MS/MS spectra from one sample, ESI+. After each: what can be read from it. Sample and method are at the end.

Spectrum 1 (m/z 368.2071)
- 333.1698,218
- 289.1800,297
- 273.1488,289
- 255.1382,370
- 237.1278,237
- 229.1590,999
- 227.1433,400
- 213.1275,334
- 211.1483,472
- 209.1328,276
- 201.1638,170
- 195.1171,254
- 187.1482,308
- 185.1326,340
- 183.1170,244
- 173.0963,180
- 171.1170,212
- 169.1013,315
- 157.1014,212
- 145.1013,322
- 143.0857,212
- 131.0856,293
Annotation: C19H30NO6+; most likely C19H26O6 as [M+NH4]+. No structure assigned. (p = 0.98). Retention 6.9 min.
Peaks:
131.0856 C10H11+
143.0857 C11H11+
145.1013 C11H13+
157.1014 C12H13+
169.1013 C13H13+ (C6H17NO6 lost)
171.1170 C13H15+ (C6H15NO6 lost)
173.0963 C12H13O+ (C7H17NO5 lost)
183.1170 C14H15+ (C5H15NO6 lost)
185.1326 C14H17+ (C5H13NO6 lost)
187.1482 C14H19+ (C5H11NO6 lost)
195.1171 C15H15+ (C4H15NO6 lost)
201.1638 C15H21+ (C4H9NO6 lost)
209.1328 C16H17+ (C3H13NO6 lost)
211.1483 C16H19+ (C3H11NO6 lost)
227.1433 C16H19O+ (C3H11NO5 lost)
229.1590 C16H21O+ (C3H9NO5 lost)
237.1278 C17H17O+ (C2H13NO5 lost)
255.1382 C17H19O2+ (C2H11NO4 lost)
273.1488 C17H21O3+ (C2H9NO3 lost)
289.1800 C18H25O3+ (CH5NO3 lost)
333.1698 C19H25O5+ (H2O + NH3 lost)

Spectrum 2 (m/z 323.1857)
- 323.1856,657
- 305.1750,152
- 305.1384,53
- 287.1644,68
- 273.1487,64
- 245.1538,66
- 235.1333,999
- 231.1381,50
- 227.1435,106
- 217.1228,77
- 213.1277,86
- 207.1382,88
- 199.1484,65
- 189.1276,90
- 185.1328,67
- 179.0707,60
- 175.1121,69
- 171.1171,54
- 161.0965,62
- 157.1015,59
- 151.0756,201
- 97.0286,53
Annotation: Ion formula C18H27O5+; adduct and structure open. (p = 1.00). Retention 6.8 min.
Peaks:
97.0286 C5H5O2+
151.0756 C9H11O2+ (C9H16O3 lost)
157.1015 C12H13+ (C6H14O5 lost)
161.0965 C11H13O+ (C7H14O4 lost)
171.1171 C13H15+ (C5H12O5 lost)
175.1121 C12H15O+ (C6H12O4 lost)
179.0707 C10H11O3+ (C8H16O2 lost)
185.1328 C14H17+ (C4H10O5 lost)
189.1276 C13H17O+ (C5H10O4 lost)
199.1484 C15H19+ (C3H8O5 lost)
207.1382 C13H19O2+ (C5H8O3 lost)
213.1277 C15H17O+ (C3H10O4 lost)
217.1228 C14H17O2+ (C4H10O3 lost)
227.1435 C16H19O+ (C2H8O4 lost)
231.1381 C15H19O2+ (C3H8O3 lost)
235.1333 C14H19O3+ (C4H8O2 lost)
245.1538 C16H21O2+ (C2H6O3 lost)
273.1487 C17H21O3+ (CH6O2 lost)
287.1644 C18H23O3+ (2 H2O lost)
305.1750 C18H25O4+ (H2O lost)
323.1856 C18H27O5+ (precursor)

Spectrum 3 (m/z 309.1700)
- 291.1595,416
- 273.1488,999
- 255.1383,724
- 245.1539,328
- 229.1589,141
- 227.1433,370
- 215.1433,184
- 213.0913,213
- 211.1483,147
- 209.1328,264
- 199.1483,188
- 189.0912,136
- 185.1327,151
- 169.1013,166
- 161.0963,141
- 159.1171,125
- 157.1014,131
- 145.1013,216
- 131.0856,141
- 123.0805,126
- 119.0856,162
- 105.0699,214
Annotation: Level 3: related to the [M+H]+ ion of artemisinin, CC1CCC2C(C)C(=O)OC3OC4(C)CCC1C32OO4, with +C2H2 (+26.0157 Da). Formula C17H24O5, [M+H]+. The formula is firmer than the structure. Retention 6.8 min.
Peaks:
105.0699 C8H9+
119.0856 C9H11+ (C8H14O5 lost)
123.0805 C8H11O+ (C9H14O4 lost)
131.0856 C10H11+ (C7H14O5 lost)
145.1013 C11H13+ (C6H12O5 lost)
157.1014 C12H13+ (C5H12O5 lost)
159.1171 C12H15+ (C5H10O5 lost)
161.0963 C11H13O+ (C6H12O4 lost)
169.1013 C13H13+ (C4H12O5 lost)
185.1327 C14H17+ (C3H8O5 lost)
189.0912 C12H13O2+ (C5H12O3 lost)
199.1483 C15H19+ (C2H6O5 lost)
209.1328 C16H17+ (CH8O5 lost)
227.1433 C16H19O+ (CH6O4 lost)
229.1589 C16H21O+ (CH4O4 lost)
245.1539 C16H21O2+ (CH2O2 + H2O lost)
255.1383 C17H19O2+ (3 H2O lost)
273.1488 C17H21O3+ (2 H2O lost)
291.1595 C17H23O4+ (H2O lost)

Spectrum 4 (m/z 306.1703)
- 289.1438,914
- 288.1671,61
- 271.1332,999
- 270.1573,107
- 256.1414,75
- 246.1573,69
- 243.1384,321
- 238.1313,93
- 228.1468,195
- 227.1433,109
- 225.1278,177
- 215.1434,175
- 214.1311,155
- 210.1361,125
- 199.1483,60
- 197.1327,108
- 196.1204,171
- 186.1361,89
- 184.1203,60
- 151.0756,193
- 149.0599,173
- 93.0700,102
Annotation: C17H24NO4+; most likely C17H20O4 as [M+NH4]+. No structure assigned. (p = 0.91). Retention 6.9 min.
Peaks:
93.0700 C7H9+
149.0599 C9H9O2+ (C8H15NO2 lost)
151.0756 C9H11O2+ (C8H13NO2 lost)
197.1327 C15H17+ (C2H7NO4 lost)
199.1483 C15H19+ (C2H5NO4 lost)
215.1434 C15H19O+ (C2H5NO3 lost)
225.1278 C16H17O+ (CH7NO3 lost)
227.1433 C16H19O+ (CH5NO3 lost)
243.1384 C16H19O2+ (CH5NO2 lost)
271.1332 C17H19O3+ (H2O + NH3 lost)
289.1438 C17H21O4+ (NH3 lost)

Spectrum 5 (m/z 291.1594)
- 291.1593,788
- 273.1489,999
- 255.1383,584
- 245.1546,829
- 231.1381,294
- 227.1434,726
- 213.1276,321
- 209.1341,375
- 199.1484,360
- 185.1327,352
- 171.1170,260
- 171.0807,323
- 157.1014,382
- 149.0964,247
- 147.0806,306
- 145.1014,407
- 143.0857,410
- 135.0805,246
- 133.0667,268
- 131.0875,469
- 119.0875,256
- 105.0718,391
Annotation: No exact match. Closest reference: Damsin, C=C1C(=O)OC2C1CCC(C)C1CCC(=O)C12C ([M+H]+ 249.1485), shifted by +42.0106 (+C2H2O). That gives C17H22O4 ([M+H]+). The scaffold is a hypothesis. Retention 6.9 min.
Peaks:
135.0805 C9H11O+ (C8H12O3 lost)
143.0857 C11H11+ (C6H12O4 lost)
145.1014 C11H13+ (C6H10O4 lost)
147.0806 C10H11O+ (C7H12O3 lost)
149.0964 C10H13O+ (C7H10O3 lost)
157.1014 C12H13+ (C5H10O4 lost)
171.0807 C12H11O+ (C5H12O3 lost)
171.1170 C13H15+ (C4H8O4 lost)
185.1327 C14H17+ (C3H6O4 lost)
213.1276 C15H17O+ (C2H6O3 lost)
227.1434 C16H19O+ (CH2O2 + H2O lost)
231.1381 C15H19O2+ (C2H4O2 lost)
245.1546 C16H21O2+ (CH2O2 lost)
255.1383 C17H19O2+ (2 H2O lost)
273.1489 C17H21O3+ (H2O lost)
291.1593 C17H23O4+ (precursor)

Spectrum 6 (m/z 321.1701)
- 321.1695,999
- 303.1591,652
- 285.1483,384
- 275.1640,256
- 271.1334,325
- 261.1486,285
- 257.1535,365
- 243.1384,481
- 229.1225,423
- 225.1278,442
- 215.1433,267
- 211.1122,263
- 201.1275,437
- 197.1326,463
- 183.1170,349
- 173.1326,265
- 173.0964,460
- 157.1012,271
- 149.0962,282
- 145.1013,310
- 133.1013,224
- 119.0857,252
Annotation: Ion formula C18H25O5+; adduct and structure open. (p = 0.99). Retention 6.9 min.
Peaks:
119.0857 C9H11+
133.1013 C10H13+ (C8H12O5 lost)
145.1013 C11H13+ (C7H12O5 lost)
149.0962 C10H13O+ (C8H12O4 lost)
157.1012 C12H13+ (C6H12O5 lost)
173.0964 C12H13O+ (C6H12O4 lost)
173.1326 C13H17+ (C5H8O5 lost)
183.1170 C14H15+ (C4H10O5 lost)
197.1326 C15H17+ (C3H8O5 lost)
201.1275 C14H17O+ (C4H8O4 lost)
211.1122 C15H15O+ (C3H10O4 lost)
215.1433 C15H19O+ (C3H6O4 lost)
225.1278 C16H17O+ (C2H8O4 lost)
229.1225 C15H17O2+ (C3H8O3 lost)
243.1384 C16H19O2+ (C2H6O3 lost)
257.1535 C17H21O2+ (CH2O2 + H2O lost)
261.1486 C16H21O3+ (C2H4O2 lost)
271.1334 C17H19O3+ (CH6O2 lost)
275.1640 C17H23O3+ (CH2O2 lost)
285.1483 C18H21O3+ (2 H2O lost)
303.1591 C18H23O4+ (H2O lost)
321.1695 C18H25O5+ (precursor)

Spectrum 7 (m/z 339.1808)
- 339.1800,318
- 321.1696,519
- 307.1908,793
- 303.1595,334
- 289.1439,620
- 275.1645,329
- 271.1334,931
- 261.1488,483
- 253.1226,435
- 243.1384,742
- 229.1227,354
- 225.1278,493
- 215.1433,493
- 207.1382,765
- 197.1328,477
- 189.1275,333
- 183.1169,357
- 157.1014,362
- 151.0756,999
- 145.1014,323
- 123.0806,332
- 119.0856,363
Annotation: Ion formula C18H27O6+; adduct and structure open. (p = 0.94). Retention 6.9 min.
Peaks:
119.0856 C9H11+
123.0806 C8H11O+
145.1014 C11H13+ (C7H14O6 lost)
151.0756 C9H11O2+ (C9H16O4 lost)
157.1014 C12H13+ (C6H14O6 lost)
183.1169 C14H15+ (C4H12O6 lost)
189.1275 C13H17O+ (C5H10O5 lost)
197.1328 C15H17+ (C3H10O6 lost)
207.1382 C13H19O2+ (C5H8O4 lost)
215.1433 C15H19O+ (C3H8O5 lost)
225.1278 C16H17O+ (C2H10O5 lost)
229.1227 C15H17O2+ (C3H10O4 lost)
243.1384 C16H19O2+ (C2H8O4 lost)
253.1226 C17H17O2+ (CH10O4 lost)
261.1488 C16H21O3+ (C2H6O3 lost)
271.1334 C17H19O3+ (CH8O3 lost)
275.1645 C17H23O3+ (CH2O2 + H2O lost)
289.1439 C17H21O4+ (CH6O2 lost)
303.1595 C18H23O4+ (2 H2O lost)
321.1696 C18H25O5+ (H2O lost)
339.1800 C18H27O6+ (precursor)

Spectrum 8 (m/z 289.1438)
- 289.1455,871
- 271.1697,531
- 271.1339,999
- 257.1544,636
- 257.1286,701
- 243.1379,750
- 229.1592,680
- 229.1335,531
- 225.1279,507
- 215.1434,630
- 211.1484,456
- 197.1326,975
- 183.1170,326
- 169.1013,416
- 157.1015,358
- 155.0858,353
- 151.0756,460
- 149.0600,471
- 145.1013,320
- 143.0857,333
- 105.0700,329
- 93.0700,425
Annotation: Ion formula C17H21O4+; adduct and structure open. (p = 1.00). Retention 6.9 min.
Peaks:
93.0700 C7H9+ (C10H12O4 lost)
105.0700 C8H9+ (C9H12O4 lost)
143.0857 C11H11+ (C6H10O4 lost)
145.1013 C11H13+ (C6H8O4 lost)
149.0600 C9H9O2+ (C8H12O2 lost)
151.0756 C9H11O2+ (C8H10O2 lost)
155.0858 C12H11+ (C5H10O4 lost)
157.1015 C12H13+ (C5H8O4 lost)
169.1013 C13H13+ (C4H8O4 lost)
183.1170 C14H15+ (C3H6O4 lost)
197.1326 C15H17+ (C2H4O4 lost)
211.1484 C16H19+ (CH2O4 lost)
215.1434 C15H19O+ (C2H2O3 lost)
225.1279 C16H17O+ (CH2O2 + H2O lost)
243.1379 C16H19O2+ (CH2O2 lost)
271.1339 C17H19O3+ (H2O lost)
289.1455 C17H21O4+ (precursor)

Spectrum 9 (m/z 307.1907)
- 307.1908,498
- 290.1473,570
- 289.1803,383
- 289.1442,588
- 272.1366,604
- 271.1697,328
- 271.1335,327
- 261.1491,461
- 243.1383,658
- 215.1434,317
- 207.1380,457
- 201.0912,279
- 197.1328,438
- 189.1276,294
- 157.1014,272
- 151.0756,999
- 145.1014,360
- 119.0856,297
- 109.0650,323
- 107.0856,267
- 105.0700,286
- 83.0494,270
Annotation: Ion formula C18H27O4+; adduct and structure open. (p = 0.98). Retention 6.8 min.
Peaks:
83.0494 C5H7O+
105.0700 C8H9+
107.0856 C8H11+
109.0650 C7H9O+ (C11H18O3 lost)
119.0856 C9H11+ (C9H16O4 lost)
145.1014 C11H13+ (C7H14O4 lost)
151.0756 C9H11O2+ (C9H16O2 lost)
157.1014 C12H13+ (C6H14O4 lost)
189.1276 C13H17O+ (C5H10O3 lost)
197.1328 C15H17+ (C3H10O4 lost)
207.1380 C13H19O2+ (C5H8O2 lost)
215.1434 C15H19O+ (C3H8O3 lost)
243.1383 C16H19O2+ (C2H8O2 lost)
261.1491 C16H21O3+ (C2H6O lost)
271.1697 C18H23O2+ (2 H2O lost)
289.1803 C18H25O3+ (H2O lost)
307.1908 C18H27O4+ (precursor)

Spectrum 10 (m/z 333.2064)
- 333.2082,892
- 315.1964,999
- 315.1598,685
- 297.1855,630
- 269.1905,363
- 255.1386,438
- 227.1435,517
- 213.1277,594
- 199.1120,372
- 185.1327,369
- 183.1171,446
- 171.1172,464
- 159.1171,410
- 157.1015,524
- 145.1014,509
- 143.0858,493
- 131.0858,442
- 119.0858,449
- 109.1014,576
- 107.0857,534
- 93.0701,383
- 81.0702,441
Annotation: Ion formula C20H29O4+; adduct and structure open. (p = 1.00). Retention 6.8 min.
Peaks:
81.0702 C6H9+
93.0701 C7H9+
107.0857 C8H11+
109.1014 C8H13+
119.0858 C9H11+
131.0858 C10H11+
143.0858 C11H11+ (C9H18O4 lost)
145.1014 C11H13+ (C9H16O4 lost)
157.1015 C12H13+ (C8H16O4 lost)
159.1171 C12H15+ (C8H14O4 lost)
171.1172 C13H15+ (C7H14O4 lost)
183.1171 C14H15+ (C6H14O4 lost)
185.1327 C14H17+ (C6H12O4 lost)
199.1120 C14H15O+ (C6H14O3 lost)
213.1277 C15H17O+ (C5H12O3 lost)
227.1435 C16H19O+ (C4H10O3 lost)
255.1386 C17H19O2+ (C3H10O2 lost)
269.1905 C19H25O+ (CH2O2 + H2O lost)
297.1855 C20H25O2+ (2 H2O lost)
315.1964 C20H27O3+ (H2O lost)
333.2082 C20H29O4+ (precursor)

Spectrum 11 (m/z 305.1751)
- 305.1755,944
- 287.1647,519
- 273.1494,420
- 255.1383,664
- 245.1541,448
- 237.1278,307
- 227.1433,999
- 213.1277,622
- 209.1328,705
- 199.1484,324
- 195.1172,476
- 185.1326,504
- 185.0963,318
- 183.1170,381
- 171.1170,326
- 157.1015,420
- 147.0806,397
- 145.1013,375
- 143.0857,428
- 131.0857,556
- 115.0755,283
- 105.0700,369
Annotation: Ion formula C18H25O4+; adduct and structure open. (p = 1.00). Retention 6.8 min.
Peaks:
105.0700 C8H9+
115.0755 C6H11O2+ (C12H14O2 lost)
131.0857 C10H11+ (C8H14O4 lost)
143.0857 C11H11+ (C7H14O4 lost)
145.1013 C11H13+ (C7H12O4 lost)
147.0806 C10H11O+ (C8H14O3 lost)
157.1015 C12H13+ (C6H12O4 lost)
171.1170 C13H15+ (C5H10O4 lost)
183.1170 C14H15+ (C4H10O4 lost)
185.0963 C13H13O+ (C5H12O3 lost)
185.1326 C14H17+ (C4H8O4 lost)
195.1172 C15H15+ (C3H10O4 lost)
199.1484 C15H19+ (C3H6O4 lost)
209.1328 C16H17+ (C2H8O4 lost)
213.1277 C15H17O+ (C3H8O3 lost)
227.1433 C16H19O+ (C2H6O3 lost)
237.1278 C17H17O+ (CH8O3 lost)
245.1541 C16H21O2+ (C2H4O2 lost)
255.1383 C17H19O2+ (CH6O2 lost)
273.1494 C17H21O3+ (CH4O lost)
287.1647 C18H23O3+ (H2O lost)
305.1755 C18H25O4+ (precursor)

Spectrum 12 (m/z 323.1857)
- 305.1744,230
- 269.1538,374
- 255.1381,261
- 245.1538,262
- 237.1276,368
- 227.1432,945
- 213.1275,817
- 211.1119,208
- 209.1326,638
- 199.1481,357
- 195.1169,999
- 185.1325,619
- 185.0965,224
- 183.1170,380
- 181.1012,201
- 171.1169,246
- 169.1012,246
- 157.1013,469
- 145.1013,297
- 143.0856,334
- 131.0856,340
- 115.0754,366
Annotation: Ion formula C18H27O5+; adduct and structure open. (p = 1.00). Retention 6.9 min.
Peaks:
115.0754 C6H11O2+
131.0856 C10H11+ (C8H16O5 lost)
143.0856 C11H11+ (C7H16O5 lost)
145.1013 C11H13+ (C7H14O5 lost)
157.1013 C12H13+ (C6H14O5 lost)
169.1012 C13H13+ (C5H14O5 lost)
171.1169 C13H15+ (C5H12O5 lost)
185.1325 C14H17+ (C4H10O5 lost)
195.1169 C15H15+ (C3H12O5 lost)
199.1481 C15H19+ (C3H8O5 lost)
209.1326 C16H17+ (C2H10O5 lost)
211.1119 C15H15O+ (C3H12O4 lost)
213.1275 C15H17O+ (C3H10O4 lost)
227.1432 C16H19O+ (C2H8O4 lost)
237.1276 C17H17O+ (CH10O4 lost)
245.1538 C16H21O2+ (C2H6O3 lost)
255.1381 C17H19O2+ (CH8O3 lost)
269.1538 C18H21O2+ (3 H2O lost)
305.1744 C18H25O4+ (H2O lost)

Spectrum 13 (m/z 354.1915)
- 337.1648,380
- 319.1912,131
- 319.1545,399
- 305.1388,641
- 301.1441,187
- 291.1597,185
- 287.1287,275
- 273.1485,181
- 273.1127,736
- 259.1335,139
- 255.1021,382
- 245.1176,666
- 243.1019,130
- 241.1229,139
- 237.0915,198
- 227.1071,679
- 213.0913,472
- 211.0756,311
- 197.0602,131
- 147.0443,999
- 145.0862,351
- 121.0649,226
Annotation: C18H28NO6+; most likely C18H24O6 as [M+NH4]+. No structure assigned. (p = 0.98). Retention 7.0 min.
Peaks:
121.0649 C8H9O+
145.0862 C7H13O3+
147.0443 C9H7O2+
227.1071 C15H15O2+ (C3H13NO4 lost)
237.0915 C16H13O2+ (C2H15NO4 lost)
241.1229 C16H17O2+ (C2H11NO4 lost)
243.1019 C15H15O3+ (C3H13NO3 lost)
245.1176 C15H17O3+ (C3H11NO3 lost)
255.1021 C16H15O3+ (C2H13NO3 lost)
259.1335 C16H19O3+ (C2H9NO3 lost)
273.1127 C16H17O4+ (C2H11NO2 lost)
273.1485 C17H21O3+ (CH7NO3 lost)
287.1287 C17H19O4+ (CH9NO2 lost)
291.1597 C17H23O4+ (CH5NO2 lost)
301.1441 C18H21O4+ (2 H2O + NH3 lost)
305.1388 C17H21O5+ (CH7NO lost)
319.1545 C18H23O5+ (H2O + NH3 lost)
337.1648 C18H25O6+ (NH3 lost)

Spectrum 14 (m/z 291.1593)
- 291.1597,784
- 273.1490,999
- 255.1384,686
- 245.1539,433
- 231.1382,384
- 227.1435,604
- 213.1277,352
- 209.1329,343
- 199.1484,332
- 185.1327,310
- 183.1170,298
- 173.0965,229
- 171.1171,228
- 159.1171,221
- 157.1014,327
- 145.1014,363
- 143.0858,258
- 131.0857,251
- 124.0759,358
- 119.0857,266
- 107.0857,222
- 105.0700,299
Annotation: Ion formula C17H23O4+; adduct and structure open. (p = 1.00). Retention 6.8 min.
Peaks:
105.0700 C8H9+ (C9H14O4 lost)
107.0857 C8H11+ (C9H12O4 lost)
119.0857 C9H11+ (C8H12O4 lost)
131.0857 C10H11+ (C7H12O4 lost)
143.0858 C11H11+ (C6H12O4 lost)
145.1014 C11H13+ (C6H10O4 lost)
157.1014 C12H13+ (C5H10O4 lost)
159.1171 C12H15+ (C5H8O4 lost)
171.1171 C13H15+ (C4H8O4 lost)
173.0965 C12H13O+ (C5H10O3 lost)
183.1170 C14H15+ (C3H8O4 lost)
185.1327 C14H17+ (C3H6O4 lost)
199.1484 C15H19+ (C2H4O4 lost)
209.1329 C16H17+ (CH6O4 lost)
213.1277 C15H17O+ (C2H6O3 lost)
227.1435 C16H19O+ (CH2O2 + H2O lost)
231.1382 C15H19O2+ (C2H4O2 lost)
245.1539 C16H21O2+ (CH2O2 lost)
255.1384 C17H19O2+ (2 H2O lost)
273.1490 C17H21O3+ (H2O lost)
291.1597 C17H23O4+ (precursor)

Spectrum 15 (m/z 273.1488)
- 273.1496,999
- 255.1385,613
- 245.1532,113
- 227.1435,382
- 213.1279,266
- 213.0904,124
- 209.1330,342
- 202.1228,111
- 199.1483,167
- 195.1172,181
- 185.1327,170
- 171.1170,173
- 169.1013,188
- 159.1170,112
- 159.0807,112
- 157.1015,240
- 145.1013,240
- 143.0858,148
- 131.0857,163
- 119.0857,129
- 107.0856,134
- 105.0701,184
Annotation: Ion formula C17H21O3+; adduct and structure open. (p = 0.99). Retention 6.8 min.
Peaks:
105.0701 C8H9+ (C9H12O3 lost)
107.0856 C8H11+ (C9H10O3 lost)
119.0857 C9H11+ (C8H10O3 lost)
131.0857 C10H11+ (C7H10O3 lost)
143.0858 C11H11+ (C6H10O3 lost)
145.1013 C11H13+ (C6H8O3 lost)
157.1015 C12H13+ (C5H8O3 lost)
159.0807 C11H11O+ (C6H10O2 lost)
159.1170 C12H15+ (C5H6O3 lost)
169.1013 C13H13+ (C4H8O3 lost)
171.1170 C13H15+ (C4H6O3 lost)
185.1327 C14H17+ (C3H4O3 lost)
195.1172 C15H15+ (C2H6O3 lost)
199.1483 C15H19+ (C2H2O3 lost)
209.1330 C16H17+ (CH2O2 + H2O lost)
213.0904 C14H13O2+ (C3H8O lost)
213.1279 C15H17O+ (C2H4O2 lost)
227.1435 C16H19O+ (CH2O2 lost)
245.1532 C16H21O2+ (CO lost)
255.1385 C17H19O2+ (H2O lost)
273.1496 C17H21O3+ (precursor)

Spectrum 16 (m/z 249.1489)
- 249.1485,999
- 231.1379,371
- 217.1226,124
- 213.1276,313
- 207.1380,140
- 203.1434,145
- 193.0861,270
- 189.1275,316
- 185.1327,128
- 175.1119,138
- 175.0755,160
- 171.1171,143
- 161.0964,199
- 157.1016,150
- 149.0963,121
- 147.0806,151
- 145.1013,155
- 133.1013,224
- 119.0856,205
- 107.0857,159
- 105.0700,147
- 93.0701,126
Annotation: C15H21O3+; most likely C15H20O3 as [M+H]+. No structure assigned. (p = 0.86). Retention 6.8 min.
Peaks:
93.0701 C7H9+ (C8H12O3 lost)
105.0700 C8H9+ (C7H12O3 lost)
107.0857 C8H11+ (C7H10O3 lost)
119.0856 C9H11+ (C6H10O3 lost)
133.1013 C10H13+ (C5H8O3 lost)
145.1013 C11H13+ (C4H8O3 lost)
147.0806 C10H11O+ (C5H10O2 lost)
149.0963 C10H13O+ (C5H8O2 lost)
157.1016 C12H13+ (C3H8O3 lost)
161.0964 C11H13O+ (C4H8O2 lost)
171.1171 C13H15+ (C2H6O3 lost)
175.0755 C11H11O2+ (C4H10O lost)
175.1119 C12H15O+ (C3H6O2 lost)
185.1327 C14H17+ (CH2O2 + H2O lost)
189.1275 C13H17O+ (C2H4O2 lost)
193.0861 C11H13O3+ (C4H8 lost)
203.1434 C14H19O+ (CH2O2 lost)
207.1380 C13H19O2+ (C2H2O lost)
213.1276 C15H17O+ (2 H2O lost)
217.1226 C14H17O2+ (CH4O lost)
231.1379 C15H19O2+ (H2O lost)
249.1485 C15H21O3+ (precursor)

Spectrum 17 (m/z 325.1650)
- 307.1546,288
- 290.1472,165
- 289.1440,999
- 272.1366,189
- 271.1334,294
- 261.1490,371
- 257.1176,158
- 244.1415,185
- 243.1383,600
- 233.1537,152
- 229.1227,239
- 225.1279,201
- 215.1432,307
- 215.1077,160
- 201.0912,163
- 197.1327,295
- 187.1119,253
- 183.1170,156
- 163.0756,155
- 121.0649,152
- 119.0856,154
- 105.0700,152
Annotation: Ion formula C17H25O6+; adduct and structure open. (p = 1.00). Retention 6.8 min.
Peaks:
105.0700 C8H9+
119.0856 C9H11+
121.0649 C8H9O+
163.0756 C10H11O2+ (C7H14O4 lost)
183.1170 C14H15+ (C3H10O6 lost)
187.1119 C13H15O+ (C4H10O5 lost)
197.1327 C15H17+ (C2H8O6 lost)
215.1077 C14H15O2+ (C3H10O4 lost)
215.1432 C15H19O+ (C2H6O5 lost)
225.1279 C16H17O+ (CH8O5 lost)
229.1227 C15H17O2+ (C2H8O4 lost)
233.1537 C15H21O2+ (C2H4O4 lost)
243.1383 C16H19O2+ (CH6O4 lost)
257.1176 C16H17O3+ (CH8O3 lost)
261.1490 C16H21O3+ (CH2O2 + H2O lost)
271.1334 C17H19O3+ (3 H2O lost)
289.1440 C17H21O4+ (2 H2O lost)
307.1546 C17H23O5+ (H2O lost)

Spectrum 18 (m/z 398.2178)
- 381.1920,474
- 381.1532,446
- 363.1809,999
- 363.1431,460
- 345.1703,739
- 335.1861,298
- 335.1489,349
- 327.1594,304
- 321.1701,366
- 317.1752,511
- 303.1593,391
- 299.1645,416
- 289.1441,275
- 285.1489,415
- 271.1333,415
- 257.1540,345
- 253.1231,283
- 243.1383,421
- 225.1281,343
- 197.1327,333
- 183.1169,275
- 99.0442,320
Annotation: C20H32NO7+; most likely C20H28O7 as [M+NH4]+. No structure assigned. (p = 0.96). Retention 7.0 min.
Peaks:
99.0442 C5H7O2+
183.1169 C14H15+
197.1327 C15H17+
253.1231 C17H17O2+ (C3H15NO5 lost)
257.1540 C17H21O2+ (C3H11NO5 lost)
271.1333 C17H19O3+ (C3H13NO4 lost)
285.1489 C18H21O3+ (C2H11NO4 lost)
289.1441 C17H21O4+ (C3H11NO3 lost)
299.1645 C19H23O3+ (CH9NO4 lost)
303.1593 C18H23O4+ (C2H9NO3 lost)
317.1752 C19H25O4+ (CH7NO3 lost)
321.1701 C18H25O5+ (C2H7NO2 lost)
327.1594 C20H23O4+ (H9NO3 lost)
335.1489 C18H23O6+ (C2H9NO lost)
335.1861 C19H27O5+ (CH5NO2 lost)
345.1703 C20H25O5+ (2 H2O + NH3 lost)
363.1809 C20H27O6+ (H2O + NH3 lost)
381.1920 C20H29O7+ (NH3 lost)

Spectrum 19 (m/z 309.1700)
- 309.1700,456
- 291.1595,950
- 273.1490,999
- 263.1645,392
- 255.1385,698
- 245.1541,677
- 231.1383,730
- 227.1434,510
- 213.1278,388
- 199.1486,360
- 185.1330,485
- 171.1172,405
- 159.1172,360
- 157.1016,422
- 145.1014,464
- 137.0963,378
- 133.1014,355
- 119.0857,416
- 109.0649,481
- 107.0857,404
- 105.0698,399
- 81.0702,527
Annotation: C17H25O5+; most likely C17H24O5 as [M+H]+. No structure assigned. (p = 0.82). Retention 6.9 min.
Peaks:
81.0702 C6H9+
105.0698 C8H9+
107.0857 C8H11+
109.0649 C7H9O+
119.0857 C9H11+ (C8H14O5 lost)
133.1014 C10H13+ (C7H12O5 lost)
137.0963 C9H13O+ (C8H12O4 lost)
145.1014 C11H13+ (C6H12O5 lost)
157.1016 C12H13+ (C5H12O5 lost)
159.1172 C12H15+ (C5H10O5 lost)
171.1172 C13H15+ (C4H10O5 lost)
185.1330 C14H17+ (C3H8O5 lost)
199.1486 C15H19+ (C2H6O5 lost)
213.1278 C15H17O+ (C2H8O4 lost)
227.1434 C16H19O+ (CH6O4 lost)
231.1383 C15H19O2+ (C2H6O3 lost)
245.1541 C16H21O2+ (CH2O2 + H2O lost)
255.1385 C17H19O2+ (3 H2O lost)
263.1645 C16H23O3+ (CH2O2 lost)
273.1490 C17H21O3+ (2 H2O lost)
291.1595 C17H23O4+ (H2O lost)
309.1700 C17H25O5+ (precursor)

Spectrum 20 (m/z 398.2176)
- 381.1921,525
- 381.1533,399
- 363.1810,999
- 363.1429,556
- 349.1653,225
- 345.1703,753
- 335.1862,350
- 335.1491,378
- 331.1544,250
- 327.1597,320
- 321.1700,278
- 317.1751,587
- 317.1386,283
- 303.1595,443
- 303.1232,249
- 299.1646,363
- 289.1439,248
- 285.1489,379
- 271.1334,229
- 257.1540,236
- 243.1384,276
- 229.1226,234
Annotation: C20H32NO7+; most likely C20H28O7 as [M+NH4]+. No structure assigned. (p = 0.98). Retention 6.9 min.
Peaks:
257.1540 C17H21O2+ (C3H11NO5 lost)
271.1334 C17H19O3+ (C3H13NO4 lost)
285.1489 C18H21O3+ (C2H11NO4 lost)
289.1439 C17H21O4+ (C3H11NO3 lost)
299.1646 C19H23O3+ (CH9NO4 lost)
303.1232 C17H19O5+ (C3H13NO2 lost)
303.1595 C18H23O4+ (C2H9NO3 lost)
317.1386 C18H21O5+ (C2H11NO2 lost)
317.1751 C19H25O4+ (CH7NO3 lost)
321.1700 C18H25O5+ (C2H7NO2 lost)
327.1597 C20H23O4+ (H9NO3 lost)
331.1544 C19H23O5+ (CH9NO2 lost)
335.1491 C18H23O6+ (C2H9NO lost)
335.1862 C19H27O5+ (CH5NO2 lost)
345.1703 C20H25O5+ (2 H2O + NH3 lost)
349.1653 C19H25O6+ (CH7NO lost)
363.1810 C20H27O6+ (H2O + NH3 lost)
381.1921 C20H29O7+ (NH3 lost)

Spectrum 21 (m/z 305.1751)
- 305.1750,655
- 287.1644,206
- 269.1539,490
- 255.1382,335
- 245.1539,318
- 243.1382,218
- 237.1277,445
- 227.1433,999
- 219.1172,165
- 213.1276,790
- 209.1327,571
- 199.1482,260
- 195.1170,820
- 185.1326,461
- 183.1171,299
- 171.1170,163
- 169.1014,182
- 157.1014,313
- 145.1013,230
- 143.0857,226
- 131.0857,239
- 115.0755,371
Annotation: Ion formula C18H25O4+; adduct and structure open. (p = 1.00). Retention 6.9 min.
Peaks:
115.0755 C6H11O2+ (C12H14O2 lost)
131.0857 C10H11+ (C8H14O4 lost)
143.0857 C11H11+ (C7H14O4 lost)
145.1013 C11H13+ (C7H12O4 lost)
157.1014 C12H13+ (C6H12O4 lost)
169.1014 C13H13+ (C5H12O4 lost)
171.1170 C13H15+ (C5H10O4 lost)
183.1171 C14H15+ (C4H10O4 lost)
185.1326 C14H17+ (C4H8O4 lost)
195.1170 C15H15+ (C3H10O4 lost)
199.1482 C15H19+ (C3H6O4 lost)
209.1327 C16H17+ (C2H8O4 lost)
213.1276 C15H17O+ (C3H8O3 lost)
219.1172 C17H15+ (CH10O4 lost)
227.1433 C16H19O+ (C2H6O3 lost)
237.1277 C17H17O+ (CH8O3 lost)
243.1382 C16H19O2+ (C2H6O2 lost)
245.1539 C16H21O2+ (C2H4O2 lost)
255.1382 C17H19O2+ (CH6O2 lost)
269.1539 C18H21O2+ (2 H2O lost)
287.1644 C18H23O3+ (H2O lost)
305.1750 C18H25O4+ (precursor)

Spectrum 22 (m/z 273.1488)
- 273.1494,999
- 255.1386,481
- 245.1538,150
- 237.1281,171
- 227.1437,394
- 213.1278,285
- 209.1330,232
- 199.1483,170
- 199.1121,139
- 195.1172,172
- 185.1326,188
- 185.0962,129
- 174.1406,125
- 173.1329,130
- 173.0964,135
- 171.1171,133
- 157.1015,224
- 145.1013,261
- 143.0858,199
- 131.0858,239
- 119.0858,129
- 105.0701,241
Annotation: Ion formula C17H21O3+; adduct and structure open. (p = 0.99). Retention 6.9 min.
Peaks:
105.0701 C8H9+ (C9H12O3 lost)
119.0858 C9H11+ (C8H10O3 lost)
131.0858 C10H11+ (C7H10O3 lost)
143.0858 C11H11+ (C6H10O3 lost)
145.1013 C11H13+ (C6H8O3 lost)
157.1015 C12H13+ (C5H8O3 lost)
171.1171 C13H15+ (C4H6O3 lost)
173.0964 C12H13O+ (C5H8O2 lost)
173.1329 C13H17+ (C4H4O3 lost)
174.1406 C13H18+•
185.0962 C13H13O+ (C4H8O2 lost)
185.1326 C14H17+ (C3H4O3 lost)
195.1172 C15H15+ (C2H6O3 lost)
199.1121 C14H15O+ (C3H6O2 lost)
199.1483 C15H19+ (C2H2O3 lost)
209.1330 C16H17+ (CH2O2 + H2O lost)
213.1278 C15H17O+ (C2H4O2 lost)
227.1437 C16H19O+ (CH2O2 lost)
237.1281 C17H17O+ (2 H2O lost)
245.1538 C16H21O2+ (CO lost)
255.1386 C17H19O2+ (H2O lost)
273.1494 C17H21O3+ (precursor)

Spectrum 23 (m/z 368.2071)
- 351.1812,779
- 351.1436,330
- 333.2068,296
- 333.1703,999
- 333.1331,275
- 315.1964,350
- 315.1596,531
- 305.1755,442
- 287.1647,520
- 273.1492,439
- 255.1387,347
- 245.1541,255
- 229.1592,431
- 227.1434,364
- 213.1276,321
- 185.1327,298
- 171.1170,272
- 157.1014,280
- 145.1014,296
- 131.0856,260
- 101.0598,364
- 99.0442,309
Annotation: Ion formula C19H30NO6+; adduct and structure open. (p = 1.00). Retention 7.0 min.
Peaks:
99.0442 C5H7O2+
101.0598 C5H9O2+
131.0856 C10H11+
145.1014 C11H13+
157.1014 C12H13+
171.1170 C13H15+ (C6H15NO6 lost)
185.1327 C14H17+ (C5H13NO6 lost)
227.1434 C16H19O+ (C3H11NO5 lost)
229.1592 C16H21O+ (C3H9NO5 lost)
245.1541 C16H21O2+ (C3H9NO4 lost)
255.1387 C17H19O2+ (C2H11NO4 lost)
273.1492 C17H21O3+ (C2H9NO3 lost)
287.1647 C18H23O3+ (CH7NO3 lost)
305.1755 C18H25O4+ (CH5NO2 lost)
315.1596 C19H23O4+ (2 H2O + NH3 lost)
333.1703 C19H25O5+ (H2O + NH3 lost)
351.1812 C19H27O6+ (NH3 lost)

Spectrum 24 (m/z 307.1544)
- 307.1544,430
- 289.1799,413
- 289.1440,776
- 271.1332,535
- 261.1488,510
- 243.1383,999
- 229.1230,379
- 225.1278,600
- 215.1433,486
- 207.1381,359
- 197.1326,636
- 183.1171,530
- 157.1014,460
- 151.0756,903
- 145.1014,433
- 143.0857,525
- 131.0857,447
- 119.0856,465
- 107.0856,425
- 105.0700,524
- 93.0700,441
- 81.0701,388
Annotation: Ion formula C17H23O5+; adduct and structure open. (p = 1.00). Retention 6.8 min.
Peaks:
81.0701 C6H9+
93.0700 C7H9+
105.0700 C8H9+
107.0856 C8H11+
119.0856 C9H11+ (C8H12O5 lost)
131.0857 C10H11+ (C7H12O5 lost)
143.0857 C11H11+ (C6H12O5 lost)
145.1014 C11H13+ (C6H10O5 lost)
151.0756 C9H11O2+ (C8H12O3 lost)
157.1014 C12H13+ (C5H10O5 lost)
183.1171 C14H15+ (C3H8O5 lost)
197.1326 C15H17+ (C2H6O5 lost)
207.1381 C13H19O2+ (C4H4O3 lost)
215.1433 C15H19O+ (C2H4O4 lost)
225.1278 C16H17O+ (CH6O4 lost)
229.1230 C15H17O2+ (C2H6O3 lost)
243.1383 C16H19O2+ (CH2O2 + H2O lost)
261.1488 C16H21O3+ (CH2O2 lost)
271.1332 C17H19O3+ (2 H2O lost)
289.1440 C17H21O4+ (H2O lost)
307.1544 C17H23O5+ (precursor)

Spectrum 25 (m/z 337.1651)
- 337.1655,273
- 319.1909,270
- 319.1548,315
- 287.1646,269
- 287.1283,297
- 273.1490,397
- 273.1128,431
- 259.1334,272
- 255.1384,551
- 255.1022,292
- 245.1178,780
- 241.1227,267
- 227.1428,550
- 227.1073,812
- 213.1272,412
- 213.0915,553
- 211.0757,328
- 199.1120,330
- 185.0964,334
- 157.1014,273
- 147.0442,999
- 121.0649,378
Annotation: Ion formula C18H25O6+; adduct and structure open. (p = 1.00). Retention 7.0 min.
Peaks:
121.0649 C8H9O+
147.0442 C9H7O2+ (C9H18O4 lost)
157.1014 C12H13+ (C6H12O6 lost)
185.0964 C13H13O+ (C5H12O5 lost)
199.1120 C14H15O+ (C4H10O5 lost)
213.1272 C15H17O+ (C3H8O5 lost)
227.1073 C15H15O2+ (C3H10O4 lost)
227.1428 C16H19O+ (C2H6O5 lost)
241.1227 C16H17O2+ (C2H8O4 lost)
245.1178 C15H17O3+ (C3H8O3 lost)
255.1022 C16H15O3+ (C2H10O3 lost)
255.1384 C17H19O2+ (CH6O4 lost)
259.1334 C16H19O3+ (C2H6O3 lost)
273.1128 C16H17O4+ (C2H8O2 lost)
273.1490 C17H21O3+ (CH2O2 + H2O lost)
287.1283 C17H19O4+ (CH6O2 lost)
319.1548 C18H23O5+ (H2O lost)
337.1655 C18H25O6+ (precursor)

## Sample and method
Source given for the study: environmental samples
Instrument: Q Exactive
Study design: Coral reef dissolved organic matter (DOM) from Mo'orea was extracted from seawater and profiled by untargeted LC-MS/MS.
This injection: material: seawater DOM (PPL extract); setting: coral reef, Mo'orea; method: Q Exactive LC-MS/MS, PPL extract
Title: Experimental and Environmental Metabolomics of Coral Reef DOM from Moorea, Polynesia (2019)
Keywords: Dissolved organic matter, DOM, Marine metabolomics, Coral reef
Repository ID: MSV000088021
